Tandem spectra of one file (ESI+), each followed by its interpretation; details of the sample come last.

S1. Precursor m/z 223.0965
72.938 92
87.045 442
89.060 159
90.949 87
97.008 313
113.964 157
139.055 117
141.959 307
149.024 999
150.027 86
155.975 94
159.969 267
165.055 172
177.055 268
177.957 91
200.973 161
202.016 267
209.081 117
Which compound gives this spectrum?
Composition C12H15O4+; not identified further. It comes off at 2.9 min. Energy setting: 30.
Fragment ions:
87.045 C4H7O2+
89.060 C4H9O2+
139.055 C11H7+ (loss of CH8O4)
149.024 C8H5O3+ (loss of C4H10O)
165.055 C9H9O3+ (loss of C3H6O)
177.055 C10H9O3+ (loss of C2H6O)
209.081 C11H13O4+ (loss of CH2)
Candidates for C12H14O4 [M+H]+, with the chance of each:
Diethyl phthalate, CCOC(=O)c1ccccc1C(=O)OCC: 0.28
Monobutyl phthalate, CCCCOC(=O)c1ccccc1C(=O)O: 0.12
not listed: 0.60

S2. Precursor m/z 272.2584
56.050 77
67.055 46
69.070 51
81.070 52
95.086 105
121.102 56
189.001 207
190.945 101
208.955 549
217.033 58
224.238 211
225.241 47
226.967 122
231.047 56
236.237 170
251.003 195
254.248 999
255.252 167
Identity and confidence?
C16H34NO2+; most likely C16H33NO2 as [M+H]+. No structure assigned. It comes off at 5.9 min. Energy setting: 30.
Fragment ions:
56.050 C3H6N+
67.055 C5H7+
69.070 C5H9+
81.070 C6H9+
95.086 C7H11+
121.102 C9H13+
224.238 C15H30N+ (loss of CH4O2)
236.237 C16H30N+ (loss of 2 H2O)
254.248 C16H32NO+ (loss of H2O)

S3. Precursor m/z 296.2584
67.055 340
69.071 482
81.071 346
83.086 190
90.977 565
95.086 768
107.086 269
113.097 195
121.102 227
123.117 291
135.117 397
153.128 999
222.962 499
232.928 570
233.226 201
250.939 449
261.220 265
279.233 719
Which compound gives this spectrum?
Composition C18H34NO2+; not identified further. It comes off at 7.9 min. Energy setting: 30.
Fragment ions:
67.055 C5H7+
69.071 C5H9+
81.071 C6H9+
83.086 C6H11+
95.086 C7H11+
107.086 C8H11+
113.097 C7H13O+
121.102 C9H13+
123.117 C9H15+
135.117 C10H15+
153.128 C10H17O+
233.226 C17H29+ (loss of CH5NO2)
279.233 C18H31O2+ (loss of NH3)

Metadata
Source given for the study: Reticulitermes speratus
Acquired on: Q Exactive
This injection: organism: Reticulitermes speratus; isolate: WMC_MT548; tissue: Worker midgut content
Repository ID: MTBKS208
